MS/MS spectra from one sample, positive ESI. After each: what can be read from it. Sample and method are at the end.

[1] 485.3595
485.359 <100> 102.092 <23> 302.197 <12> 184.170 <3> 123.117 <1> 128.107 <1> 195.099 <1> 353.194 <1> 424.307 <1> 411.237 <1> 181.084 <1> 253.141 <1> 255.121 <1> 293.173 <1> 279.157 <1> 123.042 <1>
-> Ion C26H49N2O6+, likely [M+H]+ of C26H48N2O6; structure open. Confidence 0.95. Retention 5.4 min.
Fragment ions: m/z 485.359 C26H49N2O6+ (precursor); m/z 302.197 C15H28NO5+; m/z 184.170 C11H22NO+; m/z 128.107 C7H14NO+; m/z 123.117 C9H15+; m/z 102.092 C5H12NO+
Candidates for C26H48N2O6 [M+H]+, with the chance of each: CC1(C)CC(OC(=O)CCC(=O)OC2CC(C)(C)N(CCO)C(C)(C)C2)CC(C)(C)N1CCO 0.49; CCON1C(C)(C)CC(OC(=O)CCC(=O)OC2CC(C)(C)N(OCC)C(C)(C)C2)CC1(C)C 0.08; not listed 0.43

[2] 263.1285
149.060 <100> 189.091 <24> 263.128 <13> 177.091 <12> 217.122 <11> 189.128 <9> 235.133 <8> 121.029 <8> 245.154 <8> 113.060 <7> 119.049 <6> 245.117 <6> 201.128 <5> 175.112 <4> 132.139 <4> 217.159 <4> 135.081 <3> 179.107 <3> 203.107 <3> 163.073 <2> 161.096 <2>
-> The ion is C15H19O4+. Confidence 1.00. Retention 7.0 min.
Fragment ions: m/z 263.128 C15H19O4+ (precursor); m/z 245.117 C15H17O3+; m/z 235.133 C14H19O3+; m/z 217.122 C14H17O2+; m/z 201.128 C14H17O+; m/z 189.128 C13H17O+; m/z 189.091 C12H13O2+; m/z 177.091 C11H13O2+; m/z 175.112 C12H15O+; m/z 149.060 C9H9O2+; m/z 121.029 C7H5O2+; m/z 119.049 C8H7O+; m/z 113.060 C6H9O2+

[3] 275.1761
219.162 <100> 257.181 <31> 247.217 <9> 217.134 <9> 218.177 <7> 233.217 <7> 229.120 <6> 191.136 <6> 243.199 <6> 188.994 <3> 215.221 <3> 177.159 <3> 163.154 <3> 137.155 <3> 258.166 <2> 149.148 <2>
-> The ion is C16H23N2O2+. This ion alone may not settle the call. Confidence 0.94. Retention 7.6 min.
Fragment ions: m/z 217.134 C13H17N2O+

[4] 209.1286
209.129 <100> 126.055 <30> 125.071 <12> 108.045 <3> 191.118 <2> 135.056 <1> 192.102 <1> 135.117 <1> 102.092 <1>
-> The ion is C11H17N2O2+. Confidence 0.99. Retention 8.1 min.
Fragment ions: m/z 209.129 C11H17N2O2+ (precursor); m/z 191.118 C11H15N2O+; m/z 135.056 C7H7N2O+; m/z 126.055 C6H8NO2+; m/z 125.071 C6H9N2O+; m/z 108.045 C6H6NO+

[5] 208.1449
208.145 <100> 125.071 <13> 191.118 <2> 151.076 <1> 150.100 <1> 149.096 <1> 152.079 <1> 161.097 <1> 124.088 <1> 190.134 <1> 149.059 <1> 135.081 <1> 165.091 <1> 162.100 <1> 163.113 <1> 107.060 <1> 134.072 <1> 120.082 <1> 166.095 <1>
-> Ion C11H18N3O+, likely [M+H]+ of C11H17N3O; structure open. Confidence 0.90. Retention 8.2 min.
Fragment ions: m/z 208.145 C11H18N3O+ (precursor); m/z 191.118 C11H15N2O+; m/z 190.134 C11H16N3+; m/z 149.096 C10H13O+; m/z 135.081 C9H11O+; m/z 134.072 C7H8N3+; m/z 125.071 C6H9N2O+; m/z 124.088 C6H10N3+; m/z 120.082 C8H10N+; m/z 107.060 C6H7N2+

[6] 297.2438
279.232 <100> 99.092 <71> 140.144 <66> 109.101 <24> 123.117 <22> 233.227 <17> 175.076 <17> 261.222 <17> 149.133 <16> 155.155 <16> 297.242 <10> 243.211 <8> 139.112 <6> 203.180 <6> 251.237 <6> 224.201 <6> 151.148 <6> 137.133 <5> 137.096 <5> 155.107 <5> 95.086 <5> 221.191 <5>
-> The ion is C18H33O3+. Confidence 0.99. Retention 10.4 min.
Fragment ions: m/z 297.242 C18H33O3+ (precursor); m/z 279.232 C18H31O2+; m/z 261.222 C18H29O+; m/z 251.237 C17H31O+; m/z 243.211 C18H27+; m/z 233.227 C17H29+; m/z 221.191 C15H25O+; m/z 203.180 C15H23+; m/z 155.107 C9H15O2+; m/z 151.148 C11H19+; m/z 149.133 C11H17+; m/z 139.112 C9H15O+; m/z 137.133 C10H17+; m/z 137.096 C9H13O+; m/z 123.117 C9H15+; m/z 109.101 C8H13+; m/z 95.086 C7H11+

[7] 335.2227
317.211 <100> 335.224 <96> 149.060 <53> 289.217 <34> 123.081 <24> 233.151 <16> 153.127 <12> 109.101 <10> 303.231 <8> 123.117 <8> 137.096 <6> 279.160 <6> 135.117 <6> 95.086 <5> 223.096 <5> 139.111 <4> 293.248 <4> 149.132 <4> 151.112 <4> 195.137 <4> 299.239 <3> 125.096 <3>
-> Ion C20H31O4+, likely [M+H]+ of C20H30O4; structure open. Confidence 0.71. Retention 11.3 min.
Fragment ions: m/z 335.224 C20H31O4+ (precursor); m/z 317.211 C20H29O3+; m/z 289.217 C19H29O2+; m/z 279.160 C16H23O4+; m/z 223.096 C12H15O4+; m/z 153.127 C10H17O+; m/z 149.060 C9H9O2+; m/z 139.111 C9H15O+; m/z 137.096 C9H13O+; m/z 135.117 C10H15+; m/z 123.117 C9H15+; m/z 123.081 C8H11O+; m/z 109.101 C8H13+; m/z 95.086 C7H11+

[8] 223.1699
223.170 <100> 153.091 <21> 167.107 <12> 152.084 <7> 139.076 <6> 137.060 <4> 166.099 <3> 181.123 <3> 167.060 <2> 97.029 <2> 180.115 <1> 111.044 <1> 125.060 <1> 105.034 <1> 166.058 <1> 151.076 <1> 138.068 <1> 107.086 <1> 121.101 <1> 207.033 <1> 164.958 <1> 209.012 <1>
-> Ion C14H23O2+, likely [M+H]+ of C14H22O2; structure open. Confidence 0.97. Retention 11.7 min.
Fragment ions: m/z 223.170 C14H23O2+ (precursor); m/z 181.123 C11H17O2+; m/z 167.107 C10H15O2+; m/z 153.091 C9H13O2+; m/z 151.076 C9H11O2+; m/z 139.076 C8H11O2+; m/z 137.060 C8H9O2+; m/z 125.060 C7H9O2+; m/z 111.044 C6H7O2+; m/z 107.086 C8H11+; m/z 105.034 C7H5O+; m/z 97.029 C5H5O2+

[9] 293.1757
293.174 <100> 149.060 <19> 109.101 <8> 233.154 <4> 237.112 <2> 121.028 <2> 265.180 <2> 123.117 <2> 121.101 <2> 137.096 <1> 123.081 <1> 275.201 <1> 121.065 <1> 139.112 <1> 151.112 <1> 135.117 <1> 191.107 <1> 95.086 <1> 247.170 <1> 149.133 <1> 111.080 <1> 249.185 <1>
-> The ion is C17H25O4+. Confidence 1.00. Retention 12.3 min.
Fragment ions: m/z 293.174 C17H25O4+ (precursor); m/z 265.180 C16H25O3+; m/z 249.185 C16H25O2+; m/z 247.170 C16H23O2+; m/z 237.112 C13H17O4+; m/z 233.154 C15H21O2+; m/z 191.107 C12H15O2+; m/z 151.112 C10H15O+; m/z 149.133 C11H17+; m/z 149.060 C9H9O2+; m/z 139.112 C9H15O+; m/z 137.096 C9H13O+; m/z 135.117 C10H15+; m/z 123.117 C9H15+; m/z 123.081 C8H11O+; m/z 121.101 C9H13+; m/z 121.065 C8H9O+; m/z 121.028 C7H5O2+; m/z 111.080 C7H11O+; m/z 109.101 C8H13+; m/z 95.086 C7H11+

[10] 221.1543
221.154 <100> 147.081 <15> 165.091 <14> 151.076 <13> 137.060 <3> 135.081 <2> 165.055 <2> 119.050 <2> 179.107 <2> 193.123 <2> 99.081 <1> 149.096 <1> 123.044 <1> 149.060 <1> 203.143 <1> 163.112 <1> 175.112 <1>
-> Ion C14H21O2+, likely [M+H]+ of C14H20O2; structure open. Likely class: Organooxygen compounds. Confidence 0.96. Retention 12.9 min.
Fragment ions: m/z 221.154 C14H21O2+ (precursor); m/z 203.143 C14H19O+; m/z 193.123 C12H17O2+; m/z 179.107 C11H15O2+; m/z 175.112 C12H15O+; m/z 165.091 C10H13O2+; m/z 163.112 C11H15O+; m/z 151.076 C9H11O2+; m/z 149.096 C10H13O+; m/z 149.060 C9H9O2+; m/z 147.081 C10H11O+; m/z 137.060 C8H9O2+; m/z 135.081 C9H11O+; m/z 123.044 C7H7O2+; m/z 119.050 C8H7O+; m/z 99.081 C6H11O+

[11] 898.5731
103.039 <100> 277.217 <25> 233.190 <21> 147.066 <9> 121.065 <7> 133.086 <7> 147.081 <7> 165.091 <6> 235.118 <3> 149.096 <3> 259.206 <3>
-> Ion C44H84NO17+, likely [M+NH4]+ of C44H80O17; structure open. Confidence 0.97. Retention 14.0 min.
Fragment ions: m/z 277.217 C18H29O2+; m/z 233.190 C16H25O+; m/z 165.091 C10H13O2+; m/z 147.081 C10H11O+; m/z 147.066 C6H11O4+; m/z 133.086 C6H13O3+; m/z 121.065 C8H9O+; m/z 103.039 C4H7O3+
Candidates for C44H80O17 [M+NH4]+, with the chance of each: CCCCCCCCc1ccc(OCCOCCOCCOCCOCCOCCOCCOCCOCCOCCOCCOCCOCCOCCOCC(=O)O)cc1 0.23; CC(C)(C)CC(C)(C)c1ccc(OCCOCCOCCOCCOCCOCCOCCOCCOCCOCCOCCOCCOCCOCCOCC(=O)O)cc1 (in silico) 0.09; not listed 0.68

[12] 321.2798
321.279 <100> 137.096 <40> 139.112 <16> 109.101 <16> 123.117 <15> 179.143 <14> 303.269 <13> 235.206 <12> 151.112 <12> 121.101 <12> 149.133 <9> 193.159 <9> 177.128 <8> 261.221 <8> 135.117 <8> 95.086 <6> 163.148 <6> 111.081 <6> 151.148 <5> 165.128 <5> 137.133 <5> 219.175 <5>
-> The ion is C21H37O2+. Confidence 0.97. Retention 15.5 min.
Fragment ions: m/z 321.279 C21H37O2+ (precursor); m/z 303.269 C21H35O+; m/z 261.221 C18H29O+; m/z 235.206 C16H27O+; m/z 219.175 C15H23O+; m/z 193.159 C13H21O+; m/z 179.143 C12H19O+; m/z 177.128 C12H17O+; m/z 165.128 C11H17O+; m/z 163.148 C12H19+; m/z 151.148 C11H19+; m/z 151.112 C10H15O+; m/z 149.133 C11H17+; m/z 139.112 C9H15O+; m/z 137.133 C10H17+; m/z 137.096 C9H13O+; m/z 135.117 C10H15+; m/z 123.117 C9H15+; m/z 121.101 C9H13+; m/z 111.081 C7H11O+; m/z 109.101 C8H13+; m/z 95.086 C7H11+

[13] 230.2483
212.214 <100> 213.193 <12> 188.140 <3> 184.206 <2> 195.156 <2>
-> The ion is C14H32NO+. Confidence 0.97. Retention 17.4 min.

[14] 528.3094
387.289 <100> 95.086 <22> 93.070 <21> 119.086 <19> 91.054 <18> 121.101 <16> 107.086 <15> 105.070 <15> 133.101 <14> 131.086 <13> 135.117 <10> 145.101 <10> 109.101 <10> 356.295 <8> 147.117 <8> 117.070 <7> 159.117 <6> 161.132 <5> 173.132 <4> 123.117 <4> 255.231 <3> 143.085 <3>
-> LPE 22:5, C27H46NO7P, [M+H]+; lysophosphatidylethanolamine by its class-specific fragments. Retention 17.5 min.
Fragment ions: m/z 387.289 C25H39O3+; m/z 356.295 C24H38NO+; m/z 173.132 C13H17+; m/z 161.132 C12H17+; m/z 159.117 C12H15+; m/z 147.117 C11H15+; m/z 145.101 C11H13+; m/z 135.117 C10H15+; m/z 133.101 C10H13+; m/z 131.086 C10H11+; m/z 123.117 C9H15+; m/z 121.101 C9H13+; m/z 119.086 C9H11+; m/z 117.070 C9H9+; m/z 109.101 C8H13+; m/z 107.086 C8H11+; m/z 105.070 C8H9+; m/z 95.086 C7H11+; m/z 93.070 C7H9+; m/z 91.054 C7H7+

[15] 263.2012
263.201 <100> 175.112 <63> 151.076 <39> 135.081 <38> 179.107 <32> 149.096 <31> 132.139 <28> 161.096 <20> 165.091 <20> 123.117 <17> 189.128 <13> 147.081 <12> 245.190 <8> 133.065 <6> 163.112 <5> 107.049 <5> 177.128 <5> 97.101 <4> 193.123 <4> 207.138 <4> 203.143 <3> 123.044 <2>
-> The ion is C17H27O2+. Confidence 0.99. Retention 19.1 min.
Fragment ions: m/z 263.201 C17H27O2+ (precursor); m/z 245.190 C17H25O+; m/z 207.138 C13H19O2+; m/z 203.143 C14H19O+; m/z 193.123 C12H17O2+; m/z 189.128 C13H17O+; m/z 179.107 C11H15O2+; m/z 177.128 C12H17O+; m/z 175.112 C12H15O+; m/z 165.091 C10H13O2+; m/z 163.112 C11H15O+; m/z 161.096 C11H13O+; m/z 151.076 C9H11O2+; m/z 149.096 C10H13O+; m/z 147.081 C10H11O+; m/z 135.081 C9H11O+; m/z 133.065 C9H9O+; m/z 123.117 C9H15+; m/z 107.049 C7H7O+; m/z 97.101 C7H13+

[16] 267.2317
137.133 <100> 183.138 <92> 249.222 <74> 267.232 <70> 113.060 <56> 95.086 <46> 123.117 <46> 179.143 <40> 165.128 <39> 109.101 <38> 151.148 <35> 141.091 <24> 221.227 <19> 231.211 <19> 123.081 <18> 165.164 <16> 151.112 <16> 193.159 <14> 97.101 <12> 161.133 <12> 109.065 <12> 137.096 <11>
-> Ion C17H31O2+, likely [M+H]+ of C17H30O2; structure open. Confidence 0.75. Retention 20.2 min.
Fragment ions: m/z 267.232 C17H31O2+ (precursor); m/z 249.222 C17H29O+; m/z 231.211 C17H27+; m/z 221.227 C16H29+; m/z 193.159 C13H21O+; m/z 183.138 C11H19O2+; m/z 179.143 C12H19O+; m/z 165.164 C12H21+; m/z 165.128 C11H17O+; m/z 151.148 C11H19+; m/z 151.112 C10H15O+; m/z 141.091 C8H13O2+; m/z 137.133 C10H17+; m/z 137.096 C9H13O+; m/z 123.117 C9H15+; m/z 123.081 C8H11O+; m/z 113.060 C6H9O2+; m/z 109.101 C8H13+; m/z 109.065 C7H9O+; m/z 97.101 C7H13+; m/z 95.086 C7H11+
Candidates for C17H30O2 [M+H]+, with the chance of each: 4-dodecyl-2-methyl-2H-furan-5-one, CCCCCCCCCCCCC1=CC(C)OC1=O 0.15; Capensifuranone, CCCC(C)CC(C)CC(C)C1OC(=O)C(C)=C1C 0.07; 2-heptyl-4-hexyl-2H-furan-5-one, CCCCCCCC1C=C(CCCCCC)C(=O)O1 0.06; not listed 0.72

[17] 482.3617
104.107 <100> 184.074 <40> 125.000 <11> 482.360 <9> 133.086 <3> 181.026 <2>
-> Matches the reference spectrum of LPC O-16:0: C24H52NO6P, ion [M+H]+. Could also be PC O-16:0. Retention 21.5 min.
Fragment ions: m/z 482.360 C24H53NO6P+ (precursor); m/z 184.074 C5H15NO4P+; m/z 181.026 C5H10O5P+; m/z 125.000 C2H6O4P+; m/z 104.107 C5H14NO+

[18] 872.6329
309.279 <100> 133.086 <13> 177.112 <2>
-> Ion C44H90NO15+, likely [M+NH4]+ of C44H86O15; structure open. Confidence 0.91. Retention 23.4 min.
Fragment ions: m/z 309.279 C20H37O2+; m/z 133.086 C6H13O3+
Candidates for C44H86O15 [M+NH4]+, with the chance of each: CCCCCCCCC=CCCCCCCCC(=O)OCCOCCOCCOCCOCCOCCOCCOCCOCCOCCOCCOCCOCCO (in silico) 0.20; not listed 0.80

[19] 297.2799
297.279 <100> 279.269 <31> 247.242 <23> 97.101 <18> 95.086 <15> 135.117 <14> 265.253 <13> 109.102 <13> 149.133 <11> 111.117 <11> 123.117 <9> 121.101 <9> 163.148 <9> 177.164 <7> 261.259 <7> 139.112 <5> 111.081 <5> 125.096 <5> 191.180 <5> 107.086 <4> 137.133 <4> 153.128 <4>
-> The ion is C19H37O2+. Likely class: Fatty Acyls. Confidence 1.00. Retention 26.8 min.
Fragment ions: m/z 297.279 C19H37O2+ (precursor); m/z 279.269 C19H35O+; m/z 265.253 C18H33O+; m/z 261.259 C19H33+; m/z 247.242 C18H31+; m/z 163.148 C12H19+; m/z 153.128 C10H17O+; m/z 149.133 C11H17+; m/z 139.112 C9H15O+; m/z 137.133 C10H17+; m/z 135.117 C10H15+; m/z 125.096 C8H13O+; m/z 123.117 C9H15+; m/z 121.101 C9H13+; m/z 111.117 C8H15+; m/z 111.081 C7H11O+; m/z 109.102 C8H13+; m/z 107.086 C8H11+; m/z 97.101 C7H13+; m/z 95.086 C7H11+

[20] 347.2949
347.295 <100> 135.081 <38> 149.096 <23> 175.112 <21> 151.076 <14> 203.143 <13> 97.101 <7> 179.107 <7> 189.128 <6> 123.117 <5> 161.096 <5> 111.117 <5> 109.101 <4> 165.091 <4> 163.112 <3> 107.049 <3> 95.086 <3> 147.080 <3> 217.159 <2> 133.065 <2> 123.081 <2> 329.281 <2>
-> Ion formula probably C23H39O2+. Confidence 0.78. Retention 34.7 min.
Fragment ions: m/z 347.295 C23H39O2+ (precursor); m/z 217.159 C15H21O+; m/z 203.143 C14H19O+; m/z 189.128 C13H17O+; m/z 179.107 C11H15O2+; m/z 175.112 C12H15O+; m/z 165.091 C10H13O2+; m/z 163.112 C11H15O+; m/z 161.096 C11H13O+; m/z 151.076 C9H11O2+; m/z 149.096 C10H13O+; m/z 147.080 C10H11O+; m/z 135.081 C9H11O+; m/z 133.065 C9H9O+; m/z 123.117 C9H15+; m/z 123.081 C8H11O+; m/z 111.117 C8H15+; m/z 109.101 C8H13+; m/z 107.049 C7H7O+; m/z 97.101 C7H13+; m/z 95.086 C7H11+

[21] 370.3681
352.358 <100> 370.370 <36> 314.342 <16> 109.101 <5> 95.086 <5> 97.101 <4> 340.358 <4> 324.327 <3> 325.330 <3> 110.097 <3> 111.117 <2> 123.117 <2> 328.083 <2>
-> Formula C23H47NO2 ([M+H]+), rings plus double bonds: 1. No structure assigned. Retention 35.8 min.
Fragment ions: m/z 370.370 C23H48NO2+ (precursor); m/z 352.358 C23H46NO+; m/z 314.342 C20H44NO+; m/z 109.101 C8H13+; m/z 95.086 C7H11+

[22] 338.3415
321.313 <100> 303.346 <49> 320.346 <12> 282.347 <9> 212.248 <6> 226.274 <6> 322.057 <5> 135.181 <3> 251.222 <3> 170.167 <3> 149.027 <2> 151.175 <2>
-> The ion is C22H44NO+. Confidence 0.91. Retention 41.2 min.
Fragment ions: m/z 321.313 C22H41O+

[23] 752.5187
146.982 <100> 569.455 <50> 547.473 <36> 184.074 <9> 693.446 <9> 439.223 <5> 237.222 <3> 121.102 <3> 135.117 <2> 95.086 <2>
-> The ion is C40H76NNaO8P+. Likely class: Glycerophospholipids. Confidence 0.99. Retention 48.9 min.
Fragment ions: m/z 693.446 C37H67NaO8P+; m/z 439.223 C21H37NaO6P+; m/z 146.982 C2H5NaO4P+

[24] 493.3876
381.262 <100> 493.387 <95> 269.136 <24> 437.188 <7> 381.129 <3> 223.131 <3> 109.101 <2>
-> Ion C28H54NaO5+, likely [M+Na]+ of C28H54O5; structure open. Confidence 0.96. Retention 52.9 min.
Fragment ions: m/z 493.387 C28H54NaO5+ (precursor); m/z 381.262 C20H38NaO5+; m/z 269.136 C12H22NaO5+
Candidates for C28H54O5 [M+Na]+, with the chance of each: dioctyl 2-(8-hydroxyoctyl)-2-methylpropanedioate, CCCCCCCCOC(=O)C(C)(CCCCCCCCO)C(=O)OCCCCCCCC 0.05; 2-ethylhexyl 6-[6-(2-ethylhexoxy)-6-oxohexoxy]hexanoate, CCCCC(CC)COC(=O)CCCCCOCCCCCC(=O)OCC(CC)CCCC 0.05; not listed 0.90

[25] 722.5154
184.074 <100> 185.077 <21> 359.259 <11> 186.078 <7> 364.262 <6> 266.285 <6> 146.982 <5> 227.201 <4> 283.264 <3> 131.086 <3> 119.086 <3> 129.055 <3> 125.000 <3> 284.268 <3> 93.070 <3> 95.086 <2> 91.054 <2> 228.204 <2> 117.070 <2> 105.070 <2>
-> The ion is C41H73NO7P+. Likely class: Glycerophospholipids. Confidence 0.99. Retention 53.3 min.
Fragment ions: m/z 359.259 C23H35O3+; m/z 266.285 C18H36N+; m/z 184.074 C5H15NO4P+

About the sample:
Organism: Homo sapiens
Mass spectrometer: LTQ Orbitrap Velos
Treatment: mock infection (control)
Material: primary lung fibroblasts
Time: 24 h
Method: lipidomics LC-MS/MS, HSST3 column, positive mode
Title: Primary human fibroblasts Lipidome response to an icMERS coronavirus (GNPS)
